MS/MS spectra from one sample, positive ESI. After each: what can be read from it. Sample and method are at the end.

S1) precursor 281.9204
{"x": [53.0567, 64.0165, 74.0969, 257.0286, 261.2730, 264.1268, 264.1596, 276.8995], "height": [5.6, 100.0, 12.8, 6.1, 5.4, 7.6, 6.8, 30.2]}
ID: No confident match or formula. Elutes at 0.8 min.

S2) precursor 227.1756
{"x": [69.0706, 96.0813, 97.0652, 100.1126, 113.1078, 114.0917, 131.1181, 209.1653, 227.1754], "height": [13.2, 15.3, 3.0, 19.9, 3.2, 94.5, 6.1, 4.9, 100.0], "ann": ["C5H9+", "C6H10N+", "", "C6H14N+", "", "C6H12NO+", "C6H15N2O+", "C12H21N2O+", "C12H23N2O2+ precursor"]}
ID: The ion is C12H23N2O2+. Confidence 0.99. Elutes at 0.9 min.

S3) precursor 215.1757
{"x": [53.0393, 57.0707, 69.0706, 74.0971, 79.0548, 83.0864, 84.0449, 84.0813, 85.0654, 95.0494, 96.0527, 102.0918, 110.0605, 114.0554, 114.0916, 117.9604, 126.0553, 141.0005, 142.0035, 156.0652, 159.0304, 198.1492, 209.9555, 210.8965, 215.1747], "height": [4.1, 4.1, 6.2, 9.1, 6.4, 4.0, 30.8, 100.0, 85.3, 8.0, 6.7, 40.9, 3.7, 21.7, 47.3, 5.3, 40.9, 12.7, 17.8, 7.0, 6.2, 74.2, 5.5, 4.7, 27.3], "ann": ["C4H5+", "C4H9+", "C5H9+", "C4H12N+", "C6H7+", "", "C4H6NO+", "C5H10N+", "C5H9O+", "C6H7O+", "", "C5H12NO+", "", "C5H8NO2+", "C6H12NO+", "", "", "", "", "", "", "C11H20NO2+", "", "", "C11H23N2O2+ precursor"]}
ID: Likely formula C11H22N2O2 ([M+H]+, ion C11H23N2O2+). Confidence 0.97. Elutes at 0.9 min.
Chance of each structure for C11H22N2O2 [M+H]+: 6-amino-N-(4-oxopentyl)hexanamide, CC(=O)CCCNC(=O)CCCCCN (0.43); none of these (0.57)

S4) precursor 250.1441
{"x": [61.0670, 69.0340, 84.0450, 96.0450, 98.0605, 126.0549, 138.0553, 140.0715, 144.0646, 147.9470, 150.0895, 162.0911, 168.0654, 188.1073, 190.1232, 204.1018, 206.1176, 220.2631, 232.0967, 232.1333, 244.9480, 250.1434], "height": [1.2, 1.3, 2.9, 1.9, 1.4, 5.2, 13.9, 1.3, 2.4, 1.2, 1.4, 3.2, 3.5, 1.4, 1.5, 5.5, 2.3, 4.9, 4.8, 4.9, 1.4, 100.0], "ann": ["", "C4H5O+", "C4H6NO+", "C5H6NO+", "C5H8NO+", "C6H8NO2+", "C7H8NO2+", "C7H10NO2+", "", "", "", "C10H12NO+", "C8H10NO3+", "C12H14NO+", "C12H16NO+", "C12H14NO2+", "C12H16NO2+", "", "", "C14H18NO2+", "", "C14H20NO3+ precursor"]}
ID: The ion is C14H20NO3+. Confidence 0.95. Elutes at 0.9 min.

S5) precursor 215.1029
{"x": [60.0452, 68.0501, 69.0341, 70.0658, 74.0970, 84.0450, 86.0605, 95.0495, 96.0447, 96.0521, 97.0289, 110.0607, 114.0553, 114.0915, 126.0552, 128.0708, 137.0714, 138.0550, 141.0007, 142.0035, 155.0816, 156.0656], "height": [13.5, 5.0, 3.7, 4.6, 6.0, 27.7, 6.9, 4.5, 13.7, 3.5, 27.7, 4.4, 100.0, 4.1, 53.4, 3.5, 4.2, 6.4, 6.9, 7.1, 5.4, 67.2], "ann": ["C2H6NO+", "C4H6N+", "", "C4H8N+", "C4H12N+", "C4H6NO+", "C4H8NO+", "C6H7O+", "C5H6NO+", "", "C5H5O2+", "C6H8NO+", "C5H8NO2+", "C6H12NO+", "C6H8NO2+", "", "C7H9N2O+", "C7H8NO2+", "", "", "C7H11N2O2+", "C7H10NO3+"]}
ID: The ion is C9H15N2O4+. Confidence 0.99. Elutes at 0.9 min.

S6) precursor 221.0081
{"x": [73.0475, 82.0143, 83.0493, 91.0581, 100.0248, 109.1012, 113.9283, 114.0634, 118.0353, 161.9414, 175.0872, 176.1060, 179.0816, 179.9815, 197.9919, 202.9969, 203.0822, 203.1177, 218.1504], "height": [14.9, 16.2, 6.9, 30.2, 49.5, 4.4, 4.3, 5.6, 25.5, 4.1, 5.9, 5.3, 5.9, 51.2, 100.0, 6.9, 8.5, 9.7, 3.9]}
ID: Not annotated. Elutes at 1.0 min.

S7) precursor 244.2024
{"x": [69.0704, 96.0813, 97.0651, 100.0247, 100.1122, 114.0917, 117.9907, 131.1182, 136.0010, 179.9815, 197.9919, 198.9260, 209.1645, 227.1755, 244.2021], "height": [4.9, 11.7, 3.3, 4.9, 9.7, 100.0, 4.2, 36.3, 6.4, 3.8, 10.1, 4.8, 4.1, 54.8, 50.1], "ann": ["C5H9+", "C6H10N+", "", "", "C6H14N+", "C6H12NO+", "", "C6H15N2O+", "", "", "", "", "C12H21N2O+", "C12H23N2O2+", "C12H26N3O2+ precursor"]}
ID: The ion is C12H26N3O2+. Confidence 1.00. Elutes at 1.0 min.

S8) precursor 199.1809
{"x": [72.0450, 74.0971, 83.0860, 100.0762, 117.1027, 140.0708, 153.1026, 157.0974, 181.0970, 199.1800], "height": [6.7, 100.0, 6.9, 32.0, 3.8, 3.2, 8.7, 10.1, 4.4, 26.0], "ann": ["C3H6NO+", "C4H12N+", "C6H11+", "C5H10NO+", "", "", "", "", "", "C11H23N2O+ precursor"]}
ID: Likely formula C11H22N2O ([M+H]+, ion C11H23N2O+). Class: Organic carbonic acids and derivatives. Confidence 0.93. Elutes at 1.0 min.
Chance of each structure for C11H22N2O [M+H]+: 3-cyclohexyl-1,1-diethylurea, CCN(CC)C(=O)NC1CCCCC1 (0.20); none of these (0.80)

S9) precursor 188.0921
{"x": [60.0451, 69.0342, 72.0451, 82.0657, 83.0498, 84.0450, 85.0289, 86.0606, 87.0448, 97.0287, 110.0603, 111.0443, 112.0764, 114.0917, 126.0552, 128.0708, 129.0549, 140.9518, 146.0815, 156.1135, 160.0970, 167.0553, 170.0813, 188.0915], "height": [14.0, 3.1, 4.0, 4.4, 22.4, 100.0, 8.5, 8.0, 3.2, 5.0, 9.9, 14.2, 4.0, 9.2, 51.2, 22.4, 7.0, 3.8, 11.2, 6.4, 3.5, 10.5, 8.2, 17.6], "ann": ["C2H6NO+", "", "", "C5H8N+", "C5H7O+", "C4H6NO+", "C4H5O2+", "C4H8NO+", "", "C5H5O2+", "C6H8NO+", "C6H7O2+", "", "C6H12NO+", "C6H8NO2+", "C6H10NO2+", "C6H9O3+", "", "C6H12NO3+", "", "", "", "C8H12NO3+", "C8H14NO4+ precursor"]}
ID: The ion is C8H14NO4+. Class: Organooxygen compounds. Confidence 1.00. Elutes at 1.0 min.

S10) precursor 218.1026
{"x": [60.0451, 69.0339, 72.0450, 72.9374, 75.0445, 83.0496, 84.0448, 85.0290, 86.0605, 90.9490, 96.0448, 97.0285, 98.0602, 111.0444, 126.0552, 128.0707, 138.0550, 139.1634, 140.0355, 140.0703, 141.0542, 146.0819, 153.9368, 158.0595, 158.0811, 159.0681, 166.9459, 168.0660, 172.0060, 184.9554, 194.9408, 212.9508], "height": [3.0, 3.2, 3.6, 4.1, 4.6, 8.8, 44.4, 5.3, 4.0, 3.1, 14.2, 4.9, 11.7, 4.4, 50.9, 4.9, 100.0, 3.0, 3.8, 5.2, 5.5, 3.0, 3.2, 11.9, 5.8, 6.7, 10.9, 14.1, 3.7, 4.3, 11.3, 13.1], "ann": ["", "", "", "", "C3H7O2+", "C5H7O+", "C4H6NO+", "C4H5O2+", "C4H8NO+", "", "C5H6NO+", "C5H5O2+", "C5H8NO+", "C6H7O2+", "C6H8NO2+", "C6H10NO2+", "C7H8NO2+", "", "", "C7H10NO2+", "C7H9O3+", "", "", "", "C7H12NO3+", "", "", "C8H10NO3+", "", "", "", ""]}
ID: The ion is C9H16NO5+. Confidence 0.93. Elutes at 1.0 min.
Chance of each structure: COC1C(O)C(CO)OC(O)C1NC(C)=O as [M+H-H2O]+ (0.07); COCC1OC(O)C(NC(C)=O)C(O)C1O as [M+H-H2O]+ (0.05); COC1C(CO)OC(O)C(NC(C)=O)C1O as [M+H-H2O]+ (0.04); COC1C2COC(O2)C(NC(C)=O)C1O as [M+H]+ (0.03); none of these (0.81)

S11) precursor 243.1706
{"x": [56.0501, 69.0702, 70.0653, 72.0447, 74.0606, 81.0705, 82.0653, 84.0449, 84.0810, 94.0655, 95.0494, 96.0808, 98.0965, 110.0600, 112.0763, 114.0916, 116.1068, 125.0598, 132.1017, 139.9817, 142.0864, 156.1018, 169.0971, 174.0060, 183.1118, 184.0972, 196.1336, 197.1284, 198.1117, 201.1238, 214.1436, 220.0110, 225.1258, 225.1593, 226.1441, 243.1711], "height": [6.8, 13.5, 6.8, 3.9, 8.0, 6.0, 4.2, 4.4, 12.8, 4.3, 4.4, 4.3, 16.8, 6.5, 20.2, 77.4, 3.9, 3.9, 13.5, 10.0, 4.8, 7.9, 4.5, 25.8, 5.6, 14.2, 9.0, 6.6, 3.9, 20.6, 13.4, 7.2, 4.7, 21.1, 13.1, 100.0], "ann": ["C3H6N+", "C5H9+", "C4H8N+", "C3H6NO+", "C3H8NO+", "C6H9+", "C5H8N+", "C4H6NO+", "C5H10N+", "C6H8N+", "C6H7O+", "C6H10N+", "C6H12N+", "C6H8NO+", "C6H10NO+", "C6H12NO+", "C6H14NO+", "C7H9O2+", "C6H14NO2+", "", "C7H12NO2+", "C8H14NO2+", "C8H13N2O2+", "", "", "C9H14NO3+", "C11H18NO2+", "C10H17N2O2+", "", "C9H17N2O3+", "C11H20NO3+", "", "", "", "C12H20NO3+", "C12H23N2O3+ precursor"]}
ID: The ion is C12H23N2O3+. Confidence 0.92. Elutes at 1.0 min.

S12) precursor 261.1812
{"x": [67.0550, 69.0705, 72.0451, 84.0450, 84.0814, 85.0653, 86.0605, 95.0498, 96.0812, 98.0605, 110.0604, 112.0760, 114.0917, 115.0759, 125.0711, 128.0708, 130.0864, 132.1020, 169.0972, 170.0812, 187.1081, 196.1333, 214.1439, 225.1599, 226.1440, 229.1178, 243.1706, 244.1544, 261.1834], "height": [6.4, 25.8, 3.7, 4.7, 8.3, 5.5, 6.2, 4.0, 6.0, 7.2, 9.3, 42.4, 100.0, 5.2, 5.2, 33.2, 5.5, 76.4, 27.4, 17.8, 3.5, 12.7, 7.9, 21.3, 10.4, 3.4, 18.5, 6.8, 24.1], "ann": ["C5H7+", "C5H9+", "", "C4H6NO+", "C5H10N+", "C5H9O+", "C4H8NO+", "", "C6H10N+", "C5H8NO+", "C6H8NO+", "C6H10NO+", "C6H12NO+", "C6H11O2+", "C6H9N2O+", "C6H10NO2+", "C6H12NO2+", "C6H14NO2+", "", "", "", "C11H18NO2+", "C11H20NO3+", "C12H21N2O2+", "C12H20NO3+", "", "C12H23N2O3+", "C12H22NO4+", "C12H25N2O4+ precursor"]}
ID: Likely formula C12H24N2O4 ([M+H]+, ion C12H25N2O4+). Confidence 0.98. Elutes at 1.0 min.

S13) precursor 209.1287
{"x": [149.0962, 150.0916, 163.0868, 163.1229, 165.1023, 181.0978, 186.0615, 191.0839, 191.1181, 209.1286], "height": [3.0, 3.8, 4.6, 9.1, 2.1, 2.4, 2.1, 2.6, 67.3, 100.0], "ann": ["C10H13O+", "C9H12NO+", "C9H11N2O+", "C10H15N2+", "", "", "", "", "C11H15N2O+", "C11H17N2O2+ precursor"]}
ID: The ion is C11H17N2O2+. Confidence 0.99. Elutes at 1.0 min.

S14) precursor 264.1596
{"x": [55.0547, 56.0501, 66.0376, 83.0497, 84.0444, 85.0289, 86.0602, 98.0603, 104.0712, 108.0817, 110.0599, 111.0443, 126.0551, 128.0705, 129.0544, 144.0656, 146.0807, 172.1111, 178.0854, 181.1455, 190.0705, 190.0871, 196.0969, 200.1067, 202.1210, 204.1024, 214.1065, 218.0813, 218.1173, 219.0763, 219.1132, 236.0908, 246.0756, 246.1123, 246.1488, 264.1586], "height": [1.6, 1.6, 1.4, 9.5, 2.9, 5.7, 2.9, 1.6, 5.8, 1.8, 3.0, 10.2, 1.7, 5.1, 5.2, 34.7, 3.7, 1.5, 2.8, 1.8, 2.3, 1.8, 12.1, 2.5, 1.6, 1.5, 1.4, 2.9, 5.3, 1.5, 1.8, 4.4, 1.8, 6.3, 2.4, 100.0], "ann": ["C4H7+", "C3H6N+", "", "C5H7O+", "C4H6NO+", "C4H5O2+", "C4H8NO+", "C5H8NO+", "C4H10NO2+", "C7H10N+", "C6H8NO+", "C6H7O2+", "C6H8NO2+", "C6H10NO2+", "C6H9O3+", "C6H10NO3+", "C6H12NO3+", "", "", "", "", "C11H12NO2+", "C10H14NO3+", "C13H14NO+", "", "C12H14NO2+", "", "", "C13H16NO2+", "", "", "", "", "", "C15H20NO2+", "C15H22NO3+ precursor"]}
ID: The ion is C15H22NO3+. Confidence 0.95. Elutes at 1.1 min.

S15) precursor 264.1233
{"x": [83.0493, 84.0450, 85.0286, 98.0603, 104.0704, 111.0440, 123.0796, 126.0545, 128.0708, 144.0656, 146.0809, 158.0964, 178.0858, 180.1385, 190.0859, 196.0961, 200.1062, 204.1011, 214.1068, 218.0806, 218.1169, 220.1324, 228.1017, 232.1186, 236.0907, 246.1117, 264.1227], "height": [2.6, 3.0, 2.5, 2.3, 2.3, 3.0, 1.6, 4.7, 4.0, 29.2, 1.7, 1.9, 3.0, 1.7, 1.7, 5.0, 2.9, 2.5, 2.3, 5.5, 4.0, 1.5, 1.5, 1.5, 5.1, 5.4, 100.0], "ann": ["C5H7O+", "C4H6NO+", "C4H5O2+", "C5H8NO+", "C4H10NO2+", "C6H7O2+", "", "C6H8NO2+", "C6H10NO2+", "C6H10NO3+", "C6H12NO3+", "C11H12N+", "C10H12NO2+", "C11H18NO+", "C11H12NO2+", "", "", "", "", "", "", "", "C14H14NO2+", "", "", "", "C14H18NO4+ precursor"]}
ID: The ion is C14H18NO4+. Confidence 1.00. Elutes at 1.1 min.

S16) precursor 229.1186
{"x": [60.0450, 82.0657, 83.0494, 84.0449, 86.0604, 98.0604, 109.0761, 110.0604, 114.0913, 125.0711, 126.0547, 127.0868, 128.0705, 137.0596, 140.0707, 148.9773, 151.0868, 152.0707, 169.0971, 188.2125, 211.1082, 229.1197], "height": [8.3, 37.2, 4.2, 12.7, 6.7, 7.9, 23.4, 100.0, 5.6, 5.5, 14.6, 49.8, 26.5, 3.2, 4.5, 5.8, 38.3, 34.0, 72.7, 3.2, 19.9, 9.1], "ann": ["C2H6NO+", "C5H8N+", "C5H7O+", "C4H6NO+", "C4H8NO+", "C5H8NO+", "C6H9N2+", "C6H8NO+", "C6H12NO+", "C6H9N2O+", "C6H8NO2+", "C6H11N2O+", "C6H10NO2+", "", "C7H10NO2+", "", "C8H11N2O+", "C8H10NO2+", "C8H13N2O2+", "", "C10H15N2O3+", "C10H17N2O4+ precursor"]}
ID: The ion is C10H17N2O4+. Confidence 1.00. Elutes at 1.1 min.

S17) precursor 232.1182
{"x": [57.0707, 60.0450, 74.0971, 84.0448, 85.0290, 87.0449, 98.0605, 99.0444, 99.8517, 100.0756, 102.9485, 110.0604, 111.0444, 111.9681, 126.0553, 128.0708, 133.1378, 138.0549, 140.0707, 154.0509, 154.0867, 157.9671, 174.1282, 175.9773, 182.0810, 208.9548, 214.0528, 214.1059], "height": [4.4, 7.1, 62.6, 11.5, 8.5, 5.8, 96.5, 7.0, 4.0, 6.5, 5.2, 5.3, 7.7, 6.0, 12.1, 4.9, 4.9, 7.5, 100.0, 4.2, 9.1, 7.3, 10.2, 5.9, 6.9, 30.4, 4.8, 5.3], "ann": ["C4H9+", "C2H6NO+", "C4H12N+", "C4H6NO+", "C4H5O2+", "C4H7O2+", "C5H8NO+", "C5H7O2+", "", "C5H10NO+", "", "C6H8NO+", "C6H7O2+", "", "C6H8NO2+", "C6H10NO2+", "", "C7H8NO2+", "C7H10NO2+", "C7H8NO3+", "C8H12NO2+", "", "", "", "C9H12NO3+", "", "", ""]}
ID: Best ion formula, uncertain: C10H18NO5+. Confidence 0.55. Elutes at 1.1 min.

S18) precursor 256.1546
{"x": [74.0971, 84.0448, 98.0603, 98.0971, 111.0806, 114.0914, 126.0555, 128.0195, 137.0001, 140.0709, 144.0650, 150.0913, 158.0813, 182.1189, 194.1547, 196.1336, 208.0362, 211.1078, 220.1319, 221.8440, 221.8656, 232.8987, 238.1440, 256.1547], "height": [6.7, 4.0, 3.3, 3.9, 8.3, 6.7, 4.6, 8.7, 2.6, 4.7, 3.1, 4.2, 17.0, 3.1, 3.3, 3.5, 2.8, 2.9, 2.6, 4.1, 6.1, 4.3, 36.5, 100.0], "ann": ["C4H12N+", "C4H6NO+", "C5H8NO+", "C6H12N+", "C7H11O+", "C6H12NO+", "C6H8NO2+", "", "", "C7H10NO2+", "C6H10NO3+", "C9H12NO+", "C7H12NO3+", "C10H16NO2+", "C12H20NO+", "C11H18NO2+", "", "", "", "", "", "", "C13H20NO3+", "C13H22NO4+ precursor"]}
ID: Best ion formula, uncertain: C13H22NO4+. Confidence 0.72. Elutes at 1.1 min.

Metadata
Source given for the study: environmental samples
Mass spectrometer: Q Exactive
Sample: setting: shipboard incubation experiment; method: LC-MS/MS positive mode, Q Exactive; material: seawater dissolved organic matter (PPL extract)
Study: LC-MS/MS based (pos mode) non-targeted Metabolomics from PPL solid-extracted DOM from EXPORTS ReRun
Keywords: dom, EXPORTS, Marine Metabolomics
